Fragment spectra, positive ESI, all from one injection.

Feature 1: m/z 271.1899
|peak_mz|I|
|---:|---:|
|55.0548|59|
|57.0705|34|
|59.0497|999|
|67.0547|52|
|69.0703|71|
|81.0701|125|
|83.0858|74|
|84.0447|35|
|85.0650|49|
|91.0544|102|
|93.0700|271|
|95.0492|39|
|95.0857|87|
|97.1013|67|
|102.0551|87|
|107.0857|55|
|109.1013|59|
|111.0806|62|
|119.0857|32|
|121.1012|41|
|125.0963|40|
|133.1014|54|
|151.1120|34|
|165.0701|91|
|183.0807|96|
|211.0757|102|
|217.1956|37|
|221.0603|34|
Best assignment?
Likely formula C15H26O4 ([M+H]+, ion C15H27O4+). It comes off at 3.9 min.
Peak formulas, by exact mass: 55.0548 = C4H7+; 59.0497 = C3H7O+; 67.0547 = C5H7+; 69.0703 = C5H9+; 81.0701 = C6H9+; 83.0858 = C6H11+; 85.0650 = C5H9O+; 91.0544 = C7H7+; 93.0700 = C7H9+; 95.0857 = C7H11+; 97.1013 = C7H13+; 107.0857 = C8H11+; 109.1013 = C8H13+; 111.0806 = C7H11O+

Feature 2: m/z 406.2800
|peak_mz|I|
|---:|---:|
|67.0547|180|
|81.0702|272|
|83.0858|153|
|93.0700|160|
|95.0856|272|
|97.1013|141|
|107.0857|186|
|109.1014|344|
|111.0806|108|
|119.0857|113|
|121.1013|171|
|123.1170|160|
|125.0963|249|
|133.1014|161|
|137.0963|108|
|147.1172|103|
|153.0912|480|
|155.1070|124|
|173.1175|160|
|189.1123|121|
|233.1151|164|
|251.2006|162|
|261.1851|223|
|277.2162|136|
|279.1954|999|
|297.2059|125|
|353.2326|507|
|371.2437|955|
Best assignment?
Likely formula C20H36O7 ([M+NH4]+, ion C20H40NO7+). It comes off at 4.0 min.
Peak formulas, by exact mass: 67.0547 = C5H7+; 81.0702 = C6H9+; 83.0858 = C6H11+; 93.0700 = C7H9+; 95.0856 = C7H11+; 97.1013 = C7H13+; 107.0857 = C8H11+; 109.1014 = C8H13+; 111.0806 = C7H11O+; 119.0857 = C9H11+; 123.1170 = C9H15+; 137.0963 = C9H13O+; 147.1172 = C11H15+; 153.0912 = C9H13O2+; 155.1070 = C9H15O2+; 173.1175 = C9H17O3+; 189.1123 = C9H17O4+; 261.1851 = C17H25O2+; 277.2162 = C18H29O2+; 279.1954 = C17H27O3+; 297.2059 = C17H29O4+; 353.2326 = C20H33O5+; 371.2437 = C20H35O6+

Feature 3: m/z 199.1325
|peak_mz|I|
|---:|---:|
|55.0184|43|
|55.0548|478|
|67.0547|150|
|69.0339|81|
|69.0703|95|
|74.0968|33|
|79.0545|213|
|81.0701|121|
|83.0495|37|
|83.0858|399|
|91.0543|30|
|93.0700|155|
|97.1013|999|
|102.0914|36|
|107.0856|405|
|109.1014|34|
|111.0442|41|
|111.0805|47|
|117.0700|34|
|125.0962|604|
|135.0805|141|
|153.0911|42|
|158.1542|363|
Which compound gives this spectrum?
Ion formula C11H19O3+; adduct and structure open. It comes off at 4.0 min.
Peak formulas, by exact mass: 55.0184 = C3H3O+; 55.0548 = C4H7+; 67.0547 = C5H7+; 69.0339 = C4H5O+; 69.0703 = C5H9+; 79.0545 = C6H7+; 81.0701 = C6H9+; 83.0858 = C6H11+; 93.0700 = C7H9+; 97.1013 = C7H13+; 107.0856 = C8H11+; 111.0442 = C6H7O2+; 111.0805 = C7H11O+; 135.0805 = C9H11O+; 153.0911 = C9H13O2+
Structure candidates for C11H20O4 [M+H-H2O]+, most likely first: 30% azelaic acid monoethyl ester, CCOC(=O)CCCCCCCC(=O)O; 70% something else

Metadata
Organism or sample type: Homo sapiens
MS platform: Q Exactive
This injection: extract: ethanol-water (9:1); method: C18 positive ESI, Q Exactive; clinical group: healthy; material: feces
Title: Amerindians UrbanizationGradient
